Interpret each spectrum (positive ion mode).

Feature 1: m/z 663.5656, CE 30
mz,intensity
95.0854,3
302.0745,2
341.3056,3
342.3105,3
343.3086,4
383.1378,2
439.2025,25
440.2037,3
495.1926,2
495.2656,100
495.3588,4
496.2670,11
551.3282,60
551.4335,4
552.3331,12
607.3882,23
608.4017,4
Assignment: Unknown. RT = 16.2 min

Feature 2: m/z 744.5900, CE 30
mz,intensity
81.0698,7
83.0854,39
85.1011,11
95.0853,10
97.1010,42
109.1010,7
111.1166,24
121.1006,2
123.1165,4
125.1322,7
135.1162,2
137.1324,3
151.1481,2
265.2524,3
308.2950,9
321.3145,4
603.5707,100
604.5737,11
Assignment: The ion is C42H83NO7P+. Class: Glycerophospholipids. Estimated probability 1.00. RT = 16.4 min.
Peaks: m/z 603.5707 C40H75O3+; m/z 321.3145 C22H41O+; m/z 308.2950 C20H38NO+; m/z 125.1322 C9H17+; m/z 111.1166 C8H15+; m/z 109.1010 C8H13+; m/z 97.1010 C7H13+; m/z 95.0853 C7H11+; m/z 85.1011 C6H13+; m/z 83.0854 C6H11+; m/z 81.0698 C6H9+

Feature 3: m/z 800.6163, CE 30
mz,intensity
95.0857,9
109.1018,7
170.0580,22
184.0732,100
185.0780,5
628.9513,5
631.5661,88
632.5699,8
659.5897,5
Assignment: The ion is C45H87NO8P+. Class: Glycerophospholipids. Estimated probability 0.99. RT = 16.2 min.
Peaks: m/z 631.5661 C41H75O4+; m/z 184.0732 C5H15NO4P+; m/z 170.0580 C4H13NO4P+; m/z 109.1018 C8H13+; m/z 95.0857 C7H11+

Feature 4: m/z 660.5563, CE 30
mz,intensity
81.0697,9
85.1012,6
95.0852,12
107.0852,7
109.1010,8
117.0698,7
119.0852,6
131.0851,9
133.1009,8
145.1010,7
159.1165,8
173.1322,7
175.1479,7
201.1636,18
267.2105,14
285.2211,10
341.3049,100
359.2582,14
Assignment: Lipid: DG 18:0_20:5 (C41H70O5, [M+NH4]+). Double-bond positions are not determined. RT = 16.2 min.
Peaks: m/z 359.2582 C23H35O3+; m/z 341.3049 C21H41O3+; m/z 285.2211 C20H29O+; m/z 267.2105 C20H27+; m/z 201.1636 C15H21+; m/z 175.1479 C13H19+; m/z 173.1322 C13H17+; m/z 159.1165 C12H15+; m/z 145.1010 C11H13+; m/z 133.1009 C10H13+; m/z 131.0851 C10H11+; m/z 119.0852 C9H11+; m/z 117.0698 C9H9+; m/z 109.1010 C8H13+; m/z 107.0852 C8H11+; m/z 95.0852 C7H11+; m/z 85.1012 C6H13+; m/z 81.0697 C6H9+

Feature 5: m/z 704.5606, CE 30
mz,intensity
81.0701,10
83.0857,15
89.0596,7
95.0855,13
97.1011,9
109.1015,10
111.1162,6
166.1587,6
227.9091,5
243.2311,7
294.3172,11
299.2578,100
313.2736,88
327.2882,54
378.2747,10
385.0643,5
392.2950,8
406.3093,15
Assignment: The ion is C39H79NO7P+. Class: Glycerophospholipids. Estimated probability 0.96. RT = 16.3 min.
Peaks: m/z 327.2882 C20H39O3+; m/z 313.2736 C19H37O3+; m/z 299.2578 C18H35O3+; m/z 243.2311 C15H31O2+; m/z 166.1587 C11H20N+; m/z 111.1162 C8H15+; m/z 109.1015 C8H13+; m/z 97.1011 C7H13+; m/z 95.0855 C7H11+; m/z 83.0857 C6H11+; m/z 81.0701 C6H9+

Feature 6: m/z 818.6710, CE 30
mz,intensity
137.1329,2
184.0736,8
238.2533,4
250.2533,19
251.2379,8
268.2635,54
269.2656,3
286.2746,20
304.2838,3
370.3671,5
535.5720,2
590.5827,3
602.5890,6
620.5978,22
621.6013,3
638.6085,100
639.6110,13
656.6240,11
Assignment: [M+H]+ of HexCer 40:0;O4, C46H91NO10. Estimated probability 0.99. RT = 16.3 min.
Peaks: m/z 638.6085 C40H80NO4+; m/z 620.5978 C40H78NO3+; m/z 370.3671 C23H48NO2+; m/z 286.2746 C17H36NO2+; m/z 268.2635 C17H34NO+; m/z 250.2533 C17H32N+; m/z 238.2533 C16H32N+

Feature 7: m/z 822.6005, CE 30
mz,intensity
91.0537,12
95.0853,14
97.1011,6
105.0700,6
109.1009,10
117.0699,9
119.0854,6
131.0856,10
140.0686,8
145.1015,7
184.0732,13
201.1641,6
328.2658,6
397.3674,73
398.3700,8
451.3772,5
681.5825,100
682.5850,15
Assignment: The ion is C47H85NO8P+. Class: Glycerophospholipids. Estimated probability 1.00. RT = 16.5 min.
Peaks: m/z 681.5825 C45H77O4+; m/z 451.3772 C28H51O4+; m/z 397.3674 C25H49O3+; m/z 201.1641 C15H21+; m/z 184.0732 C5H15NO4P+; m/z 145.1015 C11H13+; m/z 131.0856 C10H11+; m/z 119.0854 C9H11+; m/z 117.0699 C9H9+; m/z 109.1009 C8H13+; m/z 105.0700 C8H9+; m/z 97.1011 C7H13+; m/z 95.0853 C7H11+; m/z 91.0537 C7H7+

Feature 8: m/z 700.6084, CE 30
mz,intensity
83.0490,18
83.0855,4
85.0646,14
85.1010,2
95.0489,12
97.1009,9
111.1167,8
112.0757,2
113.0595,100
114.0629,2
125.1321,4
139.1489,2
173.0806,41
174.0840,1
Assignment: The ion is C41H82NO7+. Estimated probability 0.95. RT = 16.5 min.
Peaks: m/z 173.0806 C8H13O4+; m/z 125.1321 C9H17+; m/z 113.0595 C6H9O2+; m/z 111.1167 C8H15+; m/z 97.1009 C7H13+; m/z 95.0489 C6H7O+; m/z 85.0646 C5H9O+; m/z 83.0490 C5H7O+

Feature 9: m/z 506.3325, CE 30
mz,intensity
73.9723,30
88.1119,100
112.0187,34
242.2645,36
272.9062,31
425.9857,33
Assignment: Unknown. RT = 16.4 min

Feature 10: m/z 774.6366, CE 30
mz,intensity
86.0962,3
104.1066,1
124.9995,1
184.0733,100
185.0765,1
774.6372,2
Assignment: [M+H]+ of PC O-36:1, C44H88NO7P (rule-based lipid annotation). RT = 16.5 min.
Peaks: m/z 774.6372 C44H89NO7P+ precursor; m/z 184.0733 C5H15NO4P+

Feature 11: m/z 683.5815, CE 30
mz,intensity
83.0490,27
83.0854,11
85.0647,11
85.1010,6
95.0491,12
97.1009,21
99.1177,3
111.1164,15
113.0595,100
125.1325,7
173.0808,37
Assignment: Ion formula probably C41H79O7+. This ion alone may not settle the call. Estimated probability 0.83. RT = 16.5 min.
Peaks: m/z 173.0808 C8H13O4+; m/z 125.1325 C9H17+; m/z 113.0595 C6H9O2+; m/z 111.1164 C8H15+; m/z 97.1009 C7H13+; m/z 95.0491 C6H7O+; m/z 85.1010 C6H13+; m/z 85.0647 C5H9O+; m/z 83.0854 C6H11+; m/z 83.0490 C5H7O+

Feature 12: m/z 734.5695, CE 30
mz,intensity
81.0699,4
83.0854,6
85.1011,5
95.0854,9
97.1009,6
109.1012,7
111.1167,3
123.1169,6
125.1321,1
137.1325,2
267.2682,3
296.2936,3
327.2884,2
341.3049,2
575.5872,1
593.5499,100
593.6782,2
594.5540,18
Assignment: [M+H]+ of PE 35:0, C40H80NO8P (rule-based lipid annotation). RT = 16.3 min.
Peaks: m/z 593.5499 C38H73O4+; m/z 123.1169 C9H15+; m/z 109.1012 C8H13+; m/z 97.1009 C7H13+; m/z 95.0854 C7H11+; m/z 85.1011 C6H13+; m/z 83.0854 C6H11+; m/z 81.0699 C6H9+

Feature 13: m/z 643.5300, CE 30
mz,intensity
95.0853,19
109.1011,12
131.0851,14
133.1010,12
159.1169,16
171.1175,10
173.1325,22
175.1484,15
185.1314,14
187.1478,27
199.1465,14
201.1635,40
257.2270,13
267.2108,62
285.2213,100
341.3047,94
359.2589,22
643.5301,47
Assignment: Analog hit: DG 40:6 | [M+H]+ | delta -26.0157 | -C2H2. Formula C41H70O5, [M+H]+. Most simply C2H2 fewer, position undetermined. The scaffold is a hypothesis. RT = 16.2 min.
Peaks: m/z 643.5301 C41H71O5+ precursor; m/z 341.3047 C21H41O3+; m/z 285.2213 C20H29O+; m/z 267.2108 C20H27+; m/z 257.2270 C19H29+; m/z 201.1635 C15H21+; m/z 187.1478 C14H19+; m/z 185.1314 C14H17+; m/z 175.1484 C13H19+; m/z 173.1325 C13H17+; m/z 171.1175 C13H15+; m/z 159.1169 C12H15+; m/z 133.1010 C10H13+; m/z 131.0851 C10H11+; m/z 109.1011 C8H13+; m/z 95.0853 C7H11+

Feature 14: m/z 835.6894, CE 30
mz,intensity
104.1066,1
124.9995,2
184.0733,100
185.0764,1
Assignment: The ion is C46H96N2O8P+. Class: Glycerophospholipids. Estimated probability 0.99. RT = 16.4 min.
Peaks: m/z 184.0733 C5H15NO4P+

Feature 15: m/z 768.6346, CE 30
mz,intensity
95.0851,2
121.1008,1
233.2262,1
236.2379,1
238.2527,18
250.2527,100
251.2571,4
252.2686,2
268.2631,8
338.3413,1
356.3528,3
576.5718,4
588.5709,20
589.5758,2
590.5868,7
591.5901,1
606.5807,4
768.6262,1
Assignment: C45H86NO8+; most likely C45H85NO8 as [M+H]+. No structure assigned. Estimated probability 0.99. RT = 16.2 min.
Peaks: m/z 768.6262 C45H86NO8+ precursor; m/z 590.5868 C39H76NO2+; m/z 588.5709 C39H74NO2+; m/z 576.5718 C38H74NO2+; m/z 268.2631 C17H34NO+; m/z 250.2527 C17H32N+; m/z 238.2527 C16H32N+

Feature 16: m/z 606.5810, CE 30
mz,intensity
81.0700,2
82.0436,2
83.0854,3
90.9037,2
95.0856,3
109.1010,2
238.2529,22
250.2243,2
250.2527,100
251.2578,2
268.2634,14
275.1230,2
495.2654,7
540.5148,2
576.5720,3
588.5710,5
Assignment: The ion is C39H76NO3+. Class: Sphingolipids. Estimated probability 1.00. RT = 16.2 min.
Peaks: m/z 588.5710 C39H74NO2+ loss of H2O; m/z 268.2634 C17H34NO+; m/z 250.2527 C17H32N+; m/z 238.2529 C16H32N+

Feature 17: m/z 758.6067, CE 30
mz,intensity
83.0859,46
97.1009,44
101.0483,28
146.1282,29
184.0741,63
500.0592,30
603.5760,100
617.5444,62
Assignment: Precursor ion composition C43H85NO7P+; no structure assigned. RT = 16.3 min.
Peaks: m/z 97.1009 C7H13+; m/z 83.0859 C6H11+

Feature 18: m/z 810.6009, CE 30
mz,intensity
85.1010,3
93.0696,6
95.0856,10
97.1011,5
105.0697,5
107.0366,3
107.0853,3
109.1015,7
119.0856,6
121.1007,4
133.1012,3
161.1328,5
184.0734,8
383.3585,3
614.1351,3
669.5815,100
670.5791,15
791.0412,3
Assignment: The ion is C46H85NO8P+. Class: Glycerophospholipids. Estimated probability 1.00. RT = 16.4 min.
Peaks: m/z 669.5815 C44H77O4+; m/z 184.0734 C5H15NO4P+; m/z 161.1328 C12H17+; m/z 121.1007 C9H13+; m/z 119.0856 C9H11+; m/z 109.1015 C8H13+; m/z 105.0697 C8H9+; m/z 97.1011 C7H13+; m/z 95.0856 C7H11+; m/z 93.0696 C7H9+

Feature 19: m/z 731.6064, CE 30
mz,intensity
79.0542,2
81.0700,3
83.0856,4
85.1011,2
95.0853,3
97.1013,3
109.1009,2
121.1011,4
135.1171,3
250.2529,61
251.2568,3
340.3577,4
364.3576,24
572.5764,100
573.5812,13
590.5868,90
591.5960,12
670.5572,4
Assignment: The ion is C41H84N2O6P+. Class: Organic phosphoric acids and derivatives. Estimated probability 1.00. RT = 16.2 min.
Peaks: m/z 590.5868 C39H76NO2+; m/z 572.5764 C39H74NO+; m/z 364.3576 C24H46NO+; m/z 340.3577 C22H46NO+; m/z 250.2529 C17H32N+; m/z 121.1011 C9H13+

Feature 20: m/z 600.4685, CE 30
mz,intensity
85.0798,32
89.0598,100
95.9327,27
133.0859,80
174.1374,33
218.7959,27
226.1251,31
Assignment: [M+NH4]+ of C30H62O10: Polidocanol, CCCCCCCCCCCCOCCOCCOCCOCCOCCOCCOCCOCCOCCO, or an isomer much like it. Estimated probability 0.92. RT = 16.3 min.
Peaks: m/z 133.0859 C6H13O3+; m/z 89.0598 C4H9O2+
Possible structures for C30H62O10 [M+NH4]+ (probability): Polidocanol, CCCCCCCCCCCCOCCOCCOCCOCCOCCOCCOCCOCCOCCO 47%; CCCCCCCOCCOCCOCCOCCOCCOCCOCCOCCOCCOCCCCC 6%; CCCCCCOCCOCCOCCOCCOCCOCCOCCOCCOCCOCCCCCC 5%; other 42%

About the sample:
Mass spectrometer: Thermo Orbitrap ID-X Tribrid
Run type: pooled QC
Method: positive mode lipidomics, C18
Sample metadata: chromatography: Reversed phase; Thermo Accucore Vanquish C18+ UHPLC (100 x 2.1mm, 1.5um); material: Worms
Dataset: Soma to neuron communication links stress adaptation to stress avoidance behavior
